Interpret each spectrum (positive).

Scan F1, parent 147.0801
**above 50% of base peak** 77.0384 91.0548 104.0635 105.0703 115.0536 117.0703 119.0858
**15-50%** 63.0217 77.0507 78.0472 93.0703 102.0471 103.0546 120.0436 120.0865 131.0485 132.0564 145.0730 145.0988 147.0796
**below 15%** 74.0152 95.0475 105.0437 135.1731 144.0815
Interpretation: Composition C10H11O+; not identified further. Possibly formed in the source. Confidence 1.00. Eluted at 437 s.

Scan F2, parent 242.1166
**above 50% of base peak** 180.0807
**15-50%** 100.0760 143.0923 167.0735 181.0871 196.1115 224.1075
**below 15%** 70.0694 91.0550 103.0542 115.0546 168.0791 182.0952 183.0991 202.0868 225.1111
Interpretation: Main product ions: 196.1115 C14H14N+, 180.0807 C13H10N+, 100.0760 C5H10NO+. Ion C15H16NO2+, likely [M+H]+ of C15H15NO2; structure open. Confidence 0.97. Eluted at 448 s.
Possible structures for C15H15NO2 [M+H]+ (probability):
  Mefenamic acid, Cc1cccc(Nc2ccccc2C(=O)O)c1C, p=12%
  2-[2-(2-methylanilino)phenyl]acetic acid, Cc1ccccc1Nc1ccccc1CC(=O)O, p=4%
  other, p=84%

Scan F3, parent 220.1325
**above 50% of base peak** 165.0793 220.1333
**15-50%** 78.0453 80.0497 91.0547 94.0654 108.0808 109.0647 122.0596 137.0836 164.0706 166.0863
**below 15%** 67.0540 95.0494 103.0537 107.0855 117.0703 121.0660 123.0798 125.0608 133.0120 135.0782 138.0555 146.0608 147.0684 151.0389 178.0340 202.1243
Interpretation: Ion C13H18NO2+, likely [M+H]+ of C13H17NO2; structure open. Confidence 0.81. Eluted at 449 s.

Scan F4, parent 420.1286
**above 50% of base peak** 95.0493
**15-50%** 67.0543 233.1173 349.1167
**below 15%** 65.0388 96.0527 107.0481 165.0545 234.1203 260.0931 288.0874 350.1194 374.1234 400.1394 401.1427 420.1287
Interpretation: No confident match or formula. Eluted at 419 s.

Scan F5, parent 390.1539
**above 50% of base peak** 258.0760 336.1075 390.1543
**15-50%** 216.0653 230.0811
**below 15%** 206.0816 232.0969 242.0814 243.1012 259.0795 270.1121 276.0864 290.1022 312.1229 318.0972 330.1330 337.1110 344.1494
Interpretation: Ion C20H24NO7+, likely [M+H]+ of C20H23NO7; structure open. Confidence 0.97. Eluted at 430 s.

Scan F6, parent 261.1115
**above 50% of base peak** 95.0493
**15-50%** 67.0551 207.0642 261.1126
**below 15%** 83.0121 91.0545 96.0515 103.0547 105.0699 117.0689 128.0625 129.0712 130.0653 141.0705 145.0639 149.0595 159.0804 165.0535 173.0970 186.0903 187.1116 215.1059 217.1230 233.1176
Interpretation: Composition C15H17O4+; not identified further. Confidence 0.99. Eluted at 442 s.

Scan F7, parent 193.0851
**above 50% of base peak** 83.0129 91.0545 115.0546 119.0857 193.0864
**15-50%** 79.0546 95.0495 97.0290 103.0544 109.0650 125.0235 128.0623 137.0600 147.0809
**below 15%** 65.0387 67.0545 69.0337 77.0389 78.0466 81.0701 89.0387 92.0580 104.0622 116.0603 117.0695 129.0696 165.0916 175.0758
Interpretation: Composition C11H13O3+; not identified further. Class: Pyrans. Confidence 1.00. Eluted at 440 s.

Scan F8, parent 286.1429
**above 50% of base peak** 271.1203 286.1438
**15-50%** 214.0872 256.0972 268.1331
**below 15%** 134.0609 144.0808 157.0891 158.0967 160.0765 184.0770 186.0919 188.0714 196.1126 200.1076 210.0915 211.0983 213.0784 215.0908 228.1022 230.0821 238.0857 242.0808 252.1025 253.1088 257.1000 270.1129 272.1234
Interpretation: Ion C17H20NO3+, likely [M+H]+ of C17H19NO3; structure open. Confidence 0.95. Eluted at 438 s.

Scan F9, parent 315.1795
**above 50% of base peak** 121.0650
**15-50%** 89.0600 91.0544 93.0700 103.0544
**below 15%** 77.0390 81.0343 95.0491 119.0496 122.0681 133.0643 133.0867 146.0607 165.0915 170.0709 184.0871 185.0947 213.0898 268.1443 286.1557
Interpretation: Composition C16H27O6+; not identified further. Another ion of the same compound would help confirm this. Confidence 0.94. Eluted at 421 s.

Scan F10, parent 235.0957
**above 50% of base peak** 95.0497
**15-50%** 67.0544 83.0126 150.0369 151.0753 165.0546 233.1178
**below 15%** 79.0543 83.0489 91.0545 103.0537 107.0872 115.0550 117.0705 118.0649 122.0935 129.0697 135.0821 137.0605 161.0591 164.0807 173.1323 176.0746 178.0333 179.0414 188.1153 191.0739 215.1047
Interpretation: Assigned ions: 165.0546 C9H9O3+, 151.0753 C9H11O2+, 95.0497 C6H7O+, 67.0544 C5H7+. Composition C13H15O4+; not identified further. Confidence 0.98. Eluted at 414 s.

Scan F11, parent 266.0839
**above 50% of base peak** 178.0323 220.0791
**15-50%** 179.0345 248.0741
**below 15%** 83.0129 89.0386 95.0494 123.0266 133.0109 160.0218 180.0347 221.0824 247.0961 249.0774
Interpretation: Ion C13H16NO3S+, likely [M+H]+ of C13H15NO3S; structure open. Confidence 0.99. Eluted at 441 s.

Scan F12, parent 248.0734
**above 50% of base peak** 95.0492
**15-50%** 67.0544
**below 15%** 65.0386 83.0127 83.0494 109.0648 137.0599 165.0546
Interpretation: Composition C13H14NO2S+; not identified further. Another ion of the same compound would help confirm this. Confidence 0.95. Eluted at 439 s.

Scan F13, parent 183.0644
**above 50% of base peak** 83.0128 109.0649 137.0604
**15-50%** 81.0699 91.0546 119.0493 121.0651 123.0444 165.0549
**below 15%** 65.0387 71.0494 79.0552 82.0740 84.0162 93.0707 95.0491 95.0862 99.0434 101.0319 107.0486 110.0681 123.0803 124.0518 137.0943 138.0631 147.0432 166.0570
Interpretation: Peaks explained: 137.0604 C8H9O2+, 109.0649 C7H9O+, 91.0546 C7H7+, 83.0128 C4H3O2+. Composition C9H11O4+; not identified further. Confidence 1.00. Eluted at 424 s.

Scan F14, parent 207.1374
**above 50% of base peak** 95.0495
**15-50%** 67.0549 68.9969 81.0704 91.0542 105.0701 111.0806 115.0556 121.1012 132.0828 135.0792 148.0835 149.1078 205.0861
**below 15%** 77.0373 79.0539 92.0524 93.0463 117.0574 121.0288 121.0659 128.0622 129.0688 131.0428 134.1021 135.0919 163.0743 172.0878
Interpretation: Assigned ions: 95.0495 C6H7O+, 91.0542 C7H7+, 81.0704 C6H9+, 67.0549 C5H7+. Composition C13H19O2+; not identified further. Confidence 0.99. Eluted at 428 s.

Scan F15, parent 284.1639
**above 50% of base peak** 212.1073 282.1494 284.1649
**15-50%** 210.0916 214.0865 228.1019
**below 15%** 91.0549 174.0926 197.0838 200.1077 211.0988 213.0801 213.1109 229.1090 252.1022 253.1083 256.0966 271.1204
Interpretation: Composition C18H22NO2+; not identified further. Confidence 0.97. Eluted at 450 s.

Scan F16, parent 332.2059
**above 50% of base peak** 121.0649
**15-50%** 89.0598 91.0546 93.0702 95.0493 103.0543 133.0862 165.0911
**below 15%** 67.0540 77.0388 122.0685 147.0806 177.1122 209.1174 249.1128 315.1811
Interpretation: Composition C16H30NO6+; not identified further. Class: Phenol ethers. Confidence 1.00. Eluted at 422 s.

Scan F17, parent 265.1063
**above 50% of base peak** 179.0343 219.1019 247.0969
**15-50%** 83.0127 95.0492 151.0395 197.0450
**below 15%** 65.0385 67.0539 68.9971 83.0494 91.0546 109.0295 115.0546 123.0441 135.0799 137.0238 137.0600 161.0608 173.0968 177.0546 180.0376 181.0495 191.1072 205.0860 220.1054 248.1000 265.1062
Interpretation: Composition C14H17O5+; not identified further. Confidence 1.00. Eluted at 434 s.

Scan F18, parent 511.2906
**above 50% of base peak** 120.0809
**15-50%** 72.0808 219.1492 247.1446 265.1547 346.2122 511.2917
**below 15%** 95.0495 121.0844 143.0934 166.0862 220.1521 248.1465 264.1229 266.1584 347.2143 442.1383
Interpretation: Main product ions: 346.2122 C19H28N3O3+, 265.1547 C14H21N2O3+, 247.1446 C14H19N2O2+, 219.1492 C13H19N2O+, 120.0809 C8H10N+, 72.0808 C4H10N+. Ion C28H39N4O5+, likely [M+H]+ of C28H38N4O5; structure open. Class: Polypeptides. Confidence 0.96. Eluted at 438 s.
Possible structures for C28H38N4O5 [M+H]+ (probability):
  CC(C)C(N)C(=O)NC(Cc1ccccc1)C(=O)NC(Cc1ccccc1)C(=O)NC(C(=O)O)C(C)C (in silico), p=20%
  Bilaid A, CC(C)C(NC(=O)C(N)Cc1ccccc1)C(=O)NC(C(=O)NC(Cc1ccccc1)C(=O)O)C(C)C, p=5%
  other, p=75%

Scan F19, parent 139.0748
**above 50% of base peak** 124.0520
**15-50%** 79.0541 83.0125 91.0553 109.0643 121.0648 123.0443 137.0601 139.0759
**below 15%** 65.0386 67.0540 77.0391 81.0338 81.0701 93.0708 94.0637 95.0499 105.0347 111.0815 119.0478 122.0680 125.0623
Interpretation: Composition C8H11O2+; not identified further. Confidence 1.00. Eluted at 425 s.

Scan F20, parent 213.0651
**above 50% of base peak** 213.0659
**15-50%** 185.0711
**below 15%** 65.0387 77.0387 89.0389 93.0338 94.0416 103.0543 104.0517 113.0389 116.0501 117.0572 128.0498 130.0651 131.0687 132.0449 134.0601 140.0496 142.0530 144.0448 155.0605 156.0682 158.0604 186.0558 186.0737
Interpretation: Ion C12H9N2O2+, likely [M+H]+ of C12H8N2O2; structure open. Confidence 1.00. Eluted at 420 s.

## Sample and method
Source: Penicillium chrysogenum
Instrument: impact II
Preparation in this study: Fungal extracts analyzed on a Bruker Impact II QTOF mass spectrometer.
Study design: A set of extracts from Amazonian fungal strains (endophytes, soil and sediment fungi) analyzed by LC-MS on an Impact II instrument. Runs are different species, with no treatment groups.
Material: fungal extract
Dataset: Set of Amazonian fungal strains part 3
